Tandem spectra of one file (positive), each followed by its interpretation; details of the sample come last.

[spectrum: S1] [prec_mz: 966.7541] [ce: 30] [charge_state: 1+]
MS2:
131.0856 ... 100 [C10H11+], 203.1798 ... 84 [C15H23+], 119.0852 ... 75 [C9H11+], 121.1009 ... 73 [C9H13+], 105.0695 ... 63 [C8H9+],
107.0851 ... 61 [C8H11+], 645.4902 ... 61 [C46H63NO+•], 133.1014 ... 60 [C10H13+], 145.1012 ... 54 [C11H13+], 117.0700 ... 51 [C9H9+],
361.2766 ... 45 [C26H35N+•], 147.1175 ... 42 [C11H15+], 129.0701 ... 40 [C10H9+], 103.0548 ... 35 [C8H7+]
//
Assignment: The ion is C63H100NO6+. Class: Glycerolipids. It comes off at 19.9 min.

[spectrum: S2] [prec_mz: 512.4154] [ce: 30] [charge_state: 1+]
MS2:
133.0858 ... 100 [C6H13O3+], 89.0594 ... 78 [C4H9O2+], 88.1119 ... 39, 327.2023 ... 37, 102.1280 ... 28,
283.2629 ... 23, 177.1116 ... 22 [C8H17O4+], 256.2642 ... 16, 269.8987 ... 15
//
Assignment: The ion is C26H58NO8+. It comes off at 20.0 min.

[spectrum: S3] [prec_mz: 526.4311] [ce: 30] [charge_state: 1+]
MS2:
133.0856 ... 100, 89.0594 ... 81, 177.1122 ... 33, 327.2017 ... 30 [C14H31O8+ (C13H29N lost)], 88.1120 ... 22,
102.1278 ... 10, 154.0859 ... 9 [C8H12NO2+]
//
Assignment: The ion is C27H60NO8+. It comes off at 20.0 min.

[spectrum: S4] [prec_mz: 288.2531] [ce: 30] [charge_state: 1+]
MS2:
106.0861 ... 100 [C4H12NO2+ (C12H22O lost)], 88.0755 ... 44 [C4H10NO+], 227.2012 ... 29, 288.2536 ... 11 [precursor], 83.0268 ... 9,
194.7862 ... 8
//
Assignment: Lauryl diethanolamide, CCCCCCCCCCCC(=O)N(CCO)CCO or a close isomer (C16H33NO3, [M+H]+). Class: Fatty Acyls. It comes off at 20.0 min.
Possible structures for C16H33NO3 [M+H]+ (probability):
- 0.16 Lauryl diethanolamide, CCCCCCCCCCCC(=O)N(CCO)CCO
- 0.84 none of these

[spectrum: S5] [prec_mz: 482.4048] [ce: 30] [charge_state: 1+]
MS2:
133.0857 ... 100, 89.0594 ... 89, 283.1745 ... 43 [C12H27O7+ (C13H29N lost)], 177.1125 ... 25, 88.1117 ... 15,
102.1278 ... 14, 152.8184 ... 11, 149.0155 ... 11, 442.1439 ... 11, 210.8454 ... 11
//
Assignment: Likely formula C25H52O7 ([M+NH4]+, ion C25H56NO7+). Class: Organooxygen compounds. It comes off at 20.1 min.
Possible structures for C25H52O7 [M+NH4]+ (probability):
- 0.28 CCCCCCCCCCCCCOCCOCCOCCOCCOCCOCCO
- 0.06 CCCCCCCCCCCC(C)OCCOCCOCCOCCOCCOCCO (in silico)
- 0.66 none of these

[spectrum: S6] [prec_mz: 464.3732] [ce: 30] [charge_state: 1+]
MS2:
74.0963 ... 100 [C4H12N+], 88.1118 ... 42 [C5H14N+], 102.1276 ... 19 [C6H16N+], 62.9964 ... 8, 73.0126 ... 7,
59.0676 ... 7, 77.9141 ... 7
//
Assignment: The ion is C28H50NO4+. It comes off at 20.0 min.

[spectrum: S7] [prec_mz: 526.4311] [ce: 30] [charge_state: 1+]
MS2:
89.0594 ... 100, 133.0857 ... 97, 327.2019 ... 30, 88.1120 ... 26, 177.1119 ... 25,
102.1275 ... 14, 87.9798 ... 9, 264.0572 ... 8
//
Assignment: The ion is C27H60NO8+. Class: Organooxygen compounds. It comes off at 19.9 min.

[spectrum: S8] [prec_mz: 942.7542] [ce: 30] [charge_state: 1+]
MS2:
119.0855 ... 100 [C9H11+], 107.0853 ... 96 [C8H11+], 131.0855 ... 89 [C10H11+], 624.5140 ... 87 [C44H66NO+], 121.1006 ... 81 [C9H13+],
201.1642 ... 74 [C15H21+], 105.0699 ... 68 [C8H9+], 159.1174 ... 68 [C12H15+], 623.5027 ... 63 [C41H67O4+], 133.1014 ... 57 [C10H13+],
109.1012 ... 57 [C8H13+], 145.1010 ... 55 [C11H13+], 117.0698 ... 48 [C9H9+], 147.1169 ... 48 [C11H15+]
//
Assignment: The ion is C61H100NO6+. It comes off at 20.0 min.

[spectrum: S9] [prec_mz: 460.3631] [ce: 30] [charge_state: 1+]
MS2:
159.0652 ... 100 [C7H11O4+], 88.1119 ... 97, 383.3162 ... 59, 102.1277 ... 50, 119.0855 ... 31 [C9H11+],
328.2755 ... 17 [C23H36O+•], 108.9603 ... 16, 124.0997 ... 16, 231.1097 ... 15, 256.0894 ... 15,
88.9068 ... 14, 147.0926 ... 14
//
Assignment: The ion is C25H50NO6+. It comes off at 20.0 min.

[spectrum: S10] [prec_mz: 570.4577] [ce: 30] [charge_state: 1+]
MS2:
133.0857 ... 100 [C6H13O3+], 89.0594 ... 95 [C4H9O2+], 177.1126 ... 32 [C8H17O4+], 88.1119 ... 24, 371.2254 ... 23,
470.1117 ... 9, 123.0113 ... 9, 161.9376 ... 8
//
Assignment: The ion is C29H64NO9+. Class: Organooxygen compounds. It comes off at 20.0 min.

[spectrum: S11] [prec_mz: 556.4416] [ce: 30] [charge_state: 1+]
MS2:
89.0595 ... 100 [C4H9O2+], 133.0857 ... 99 [C6H13O3+], 88.1122 ... 27, 102.1277 ... 25, 177.1125 ... 24 [C8H17O4+],
226.0772 ... 17, 100.0979 ... 16, 235.8592 ... 15, 335.8073 ... 14
//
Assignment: The ion is C28H62NO9+. It comes off at 19.9 min.

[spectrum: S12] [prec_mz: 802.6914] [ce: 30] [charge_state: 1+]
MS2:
95.0856 ... 100 [C7H11+], 507.4415 ... 92, 559.4719 ... 88 [C36H63O4+], 109.1011 ... 76 [C8H13+], 135.1166 ... 72 [C10H15+],
121.1008 ... 69 [C9H13+], 533.4572 ... 65, 531.4413 ... 64 [C34H59O4+], 535.4751 ... 53, 123.1172 ... 51 [C9H15+],
543.4418 ... 50, 545.4545 ... 47 [C35H61O4+], 93.0699 ... 44 [C7H9+], 97.1012 ... 42 [C7H13+]
//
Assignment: Level 3: TG 47:4 | C50H88O6 | [M+NH4]+. It comes off at 19.9 min.

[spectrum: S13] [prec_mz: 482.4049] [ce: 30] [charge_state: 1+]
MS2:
89.0595 ... 100, 133.0856 ... 76, 283.1752 ... 37 [C12H27O7+ (C13H29N lost)], 177.1116 ... 22, 88.1121 ... 18,
97.0645 ... 10 [C6H9O+], 124.1163 ... 9, 58.9489 ... 9
//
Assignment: Likely formula C25H52O7 ([M+NH4]+, ion C25H56NO7+). Class: Organooxygen compounds. It comes off at 20.0 min.
Possible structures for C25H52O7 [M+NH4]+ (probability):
- 0.28 CCCCCCCCCCCCCOCCOCCOCCOCCOCCOCCO
- 0.06 CCCCCCCCCCCC(C)OCCOCCOCCOCCOCCOCCO (in silico)
- 0.66 none of these

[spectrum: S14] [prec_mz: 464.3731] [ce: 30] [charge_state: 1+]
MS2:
74.0962 ... 100 [C4H12N+], 88.1120 ... 34 [C5H14N+], 102.1275 ... 14 [C6H16N+], 455.7709 ... 11, 73.9080 ... 9,
208.0168 ... 9, 75.0999 ... 9, 75.0420 ... 8
//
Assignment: The ion is C28H50NO4+. It comes off at 19.9 min.

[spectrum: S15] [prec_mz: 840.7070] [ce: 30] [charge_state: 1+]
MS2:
547.4722 ... 100 [C35H63O4+], 95.0853 ... 73 [C7H11+], 121.1012 ... 65 [C9H13+], 109.1010 ... 58 [C8H13+], 545.4551 ... 48 [C35H61O4+],
161.1327 ... 44 [C12H17+], 135.1167 ... 42 [C10H15+], 93.0697 ... 40 [C7H9+], 119.0857 ... 35 [C9H11+], 91.0542 ... 35 [C7H7+],
133.1018 ... 33 [C10H13+], 107.0856 ... 33 [C8H11+], 597.4905 ... 33, 569.4615 ... 32
//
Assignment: The ion is C53H94NO6+. It comes off at 19.9 min.

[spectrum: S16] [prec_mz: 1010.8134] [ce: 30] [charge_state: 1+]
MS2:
603.5341 ... 100 [C39H71O4+], 310.3103 ... 36 [C20H40NO+], 617.5515 ... 12, 589.5204 ... 11, 123.1170 ... 8 [C9H15+],
604.5397 ... 8, 109.1011 ... 8 [C8H13+], 121.1017 ... 6 [C9H13+], 324.3275 ... 4, 603.4083 ... 4,
135.1167 ... 4, 408.2904 ... 4, 263.2368 ... 3, 605.5569 ... 3
//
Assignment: Likely formula C59H112NO9P ([M+H]+, ion C59H113NO9P+). It comes off at 19.9 min.
Possible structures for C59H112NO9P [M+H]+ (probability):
- 0.44 CCCCCCCCC=CCCCCCCCC(=O)OCC(COP(=O)(O)OCCNC(=O)CCCCCCCCCCCCCCCCC)OC(=O)CCCCCCCC=CCCCCCCCC
- 0.56 none of these

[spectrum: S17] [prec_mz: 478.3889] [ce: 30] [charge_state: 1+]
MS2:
88.1119 ... 100 [C5H14N+]
//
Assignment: The ion is C29H52NO4+. It comes off at 20.0 min.

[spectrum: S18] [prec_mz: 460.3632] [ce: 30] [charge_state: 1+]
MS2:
159.0657 ... 100 [C7H11O4+], 88.1115 ... 94, 119.0853 ... 54 [C9H11+], 102.1278 ... 42, 383.3171 ... 37,
59.0604 ... 19
//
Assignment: The ion is C25H50NO6+. It comes off at 19.9 min.

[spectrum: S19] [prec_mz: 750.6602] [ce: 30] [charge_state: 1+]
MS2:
88.1119 ... 100, 493.4251 ... 57 [C31H57O4+], 102.1274 ... 37, 465.3936 ... 34 [C29H53O4+], 521.4546 ... 24 [C33H61O4+],
437.3630 ... 23, 95.0853 ... 22 [C7H11+], 507.4422 ... 17, 83.0854 ... 16 [C6H11+], 109.1009 ... 15 [C8H13+],
549.4875 ... 15 [C35H65O4+], 121.1011 ... 14 [C9H13+], 519.4400 ... 14 [C33H59O4+], 81.0697 ... 13 [C6H9+]
//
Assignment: The ion is C46H88NO6+. Class: Glycerolipids. It comes off at 20.0 min.

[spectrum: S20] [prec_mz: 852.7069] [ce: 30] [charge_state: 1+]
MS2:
533.4556 ... 100 [C34H61O4+], 95.0852 ... 86 [C7H11+], 121.1012 ... 76 [C9H13+], 587.5028 ... 69 [C38H67O4+], 109.1013 ... 56 [C8H13+],
201.1640 ... 49 [C15H21+], 93.0698 ... 42 [C7H9+], 561.4895 ... 42 [C39H63NO+•], 567.4420 ... 40, 131.0857 ... 39 [C10H11+],
135.1167 ... 39 [C10H15+], 117.0702 ... 37 [C9H9+], 325.2741 ... 36 [C20H37O3+], 173.1329 ... 35 [C13H17+]
//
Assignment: The ion is C54H94NO6+. It comes off at 20.0 min.

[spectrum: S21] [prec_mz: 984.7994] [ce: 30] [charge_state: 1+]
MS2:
577.5195 ... 100 [C37H69O4+], 310.3109 ... 26, 591.5389 ... 11, 578.5225 ... 11, 563.5043 ... 9,
296.2956 ... 7, 109.1011 ... 6 [C8H13+], 121.1009 ... 6 [C9H13+], 123.1165 ... 6 [C9H15+], 282.2790 ... 4 [C18H36NO+],
192.0163 ... 3
//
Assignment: The ion is C57H111NO9P+. It comes off at 19.9 min.

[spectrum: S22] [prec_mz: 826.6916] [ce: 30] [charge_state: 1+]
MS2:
102.1275 ... 100, 95.0853 ... 20 [C7H11+], 561.4895 ... 20 [C39H63NO+•], 507.4422 ... 20 [C35H57NO+•], 121.1016 ... 20 [C9H13+],
535.4681 ... 14, 119.0860 ... 13 [C9H11+], 123.1172 ... 13 [C9H15+], 313.2728 ... 12 [C19H37O3+], 109.1017 ... 11 [C8H13+],
541.4267 ... 11, 107.0857 ... 11 [C8H11+], 159.1164 ... 10 [C12H15+], 135.1168 ... 10 [C10H15+]
//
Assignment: The ion is C52H92NO6+. Class: Glycerolipids. It comes off at 20.0 min.

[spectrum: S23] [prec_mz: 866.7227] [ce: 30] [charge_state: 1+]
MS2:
95.0854 ... 100 [C7H11+], 573.4891 ... 98 [C40H63NO+•], 571.4724 ... 85 [C37H63O4+], 121.1008 ... 78 [C9H13+], 93.0698 ... 71 [C7H9+],
109.1011 ... 69 [C8H13+], 135.1164 ... 62 [C10H15+], 161.1315 ... 56 [C12H17+], 163.1486 ... 54 [C12H19+], 133.1015 ... 50 [C10H13+],
107.0858 ... 49 [C8H11+], 119.0856 ... 49 [C9H11+], 595.4712 ... 46 [C39H63O4+], 123.1170 ... 43 [C9H15+]
//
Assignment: The ion is C55H96NO6+. Class: Glycerolipids. It comes off at 20.0 min.

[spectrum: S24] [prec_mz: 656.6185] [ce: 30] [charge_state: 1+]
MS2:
89.0596 ... 100, 133.0863 ... 77, 113.0596 ... 68 [C6H9O2+], 177.1140 ... 32, 529.2209 ... 25
//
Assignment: The ion is C40H82NO5+. It comes off at 19.9 min.
Possible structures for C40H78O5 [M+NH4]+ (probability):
- 0.18 Diethylene glycol distearate, CCCCCCCCCCCCCCCCCC(=O)OCCOCCOC(=O)CCCCCCCCCCCCCCCCC
- 0.82 none of these

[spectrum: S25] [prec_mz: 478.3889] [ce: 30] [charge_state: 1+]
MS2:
88.1119 ... 100 [C5H14N+]
//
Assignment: The ion is C29H52NO4+. It comes off at 19.9 min.

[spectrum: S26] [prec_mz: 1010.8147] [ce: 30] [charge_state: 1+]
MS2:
603.5345 ... 100 [C39H71O4+], 310.3098 ... 47 [C20H40NO+], 109.1012 ... 9 [C8H13+], 604.5400 ... 9, 121.1017 ... 5 [C9H13+],
322.3098 ... 5 [C21H40NO+], 123.1169 ... 4, 111.1174 ... 4, 591.5471 ... 3, 149.1328 ... 3
//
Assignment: Likely formula C59H112NO9P ([M+H]+, ion C59H113NO9P+). Class: Glycerophospholipids. It comes off at 20.0 min.
Possible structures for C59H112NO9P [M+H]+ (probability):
- 0.44 CCCCCCCCC=CCCCCCCCC(=O)OCC(COP(=O)(O)OCCNC(=O)CCCCCCCCCCCCCCCCC)OC(=O)CCCCCCCC=CCCCCCCCC
- 0.56 none of these

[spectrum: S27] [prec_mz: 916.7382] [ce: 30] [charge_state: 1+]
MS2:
603.5341 ... 100 [C39H71O4+], 597.4873 ... 82 [C39H65O4+], 119.0858 ... 78 [C9H11+], 105.0698 ... 76 [C8H9+], 121.1010 ... 75 [C9H13+],
109.1011 ... 66 [C8H13+], 145.1014 ... 62 [C11H13+], 161.1324 ... 61 [C12H17+], 131.0858 ... 61 [C10H11+], 117.0701 ... 57 [C9H9+],
133.1010 ... 55 [C10H13+], 135.1169 ... 55 [C10H15+], 201.1627 ... 51 [C15H21+], 159.1163 ... 47 [C12H15+]
//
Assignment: The ion is C59H98NO6+. It comes off at 20.0 min.

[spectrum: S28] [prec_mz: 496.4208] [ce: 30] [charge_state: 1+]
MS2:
89.0594 ... 100, 133.0858 ... 81, 283.1743 ... 65 [C12H27O7+], 177.1125 ... 52, 88.1121 ... 32,
59.0604 ... 23, 133.1485 ... 21, 279.0874 ... 21, 153.9610 ... 20
//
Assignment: The ion is C26H58NO7+. It comes off at 19.9 min.

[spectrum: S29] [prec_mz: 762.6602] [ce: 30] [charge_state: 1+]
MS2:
102.1275 ... 100, 589.5186 ... 15 [C38H69O4+ (C9H19NO2 lost)], 479.4066 ... 13, 123.1166 ... 12 [C9H15+], 465.3937 ... 10 [C29H53O4+],
95.0855 ... 10 [C7H11+], 521.4556 ... 9 [C33H61O4+], 109.1011 ... 9 [C8H13+], 81.0700 ... 9 [C6H9+], 467.4106 ... 8,
505.4243 ... 8 [C32H57O4+], 533.4574 ... 8, 97.1011 ... 7 [C7H13+], 507.4362 ... 6
//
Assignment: The ion is C47H88NO6+. It comes off at 19.9 min.

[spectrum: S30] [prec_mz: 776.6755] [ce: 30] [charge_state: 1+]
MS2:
533.4561 ... 100 [C34H61O4+], 491.4094 ... 39 [C31H55O4+], 519.4404 ... 32 [C33H59O4+], 121.1009 ... 21 [C9H13+], 505.4246 ... 20 [C32H57O4+],
95.0853 ... 19 [C7H11+], 135.1166 ... 19 [C10H15+], 83.0854 ... 18 [C6H11+], 109.1009 ... 16 [C8H13+], 547.4711 ... 13 [C35H63O4+],
561.4883 ... 12, 209.1900 ... 11 [C14H25O+], 97.1010 ... 11 [C7H13+], 191.1790 ... 10 [C14H23+]
//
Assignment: triacylglycerol; TG 45:3; C48H86O6; [M+NH4]+. Only the total of carbons and double bonds is known. It comes off at 19.9 min.

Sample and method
Organism or sample type: Caenorhabditis elegans
Acquired on: Thermo Orbitrap ID-X Tribrid
Run details: genotype: osm-8(dr170) ptr-23(dr180) double mutant; material: whole worms (day 1 adults); method: positive mode lipidomics, C18; time: day 1 adult; medium: NGM plates with OP50, 51 mM NaCl; chromatography: Reversed phase; Thermo Accucore Vanquish C18+ UHPLC (100 x 2.1mm, 1.5um)
Title: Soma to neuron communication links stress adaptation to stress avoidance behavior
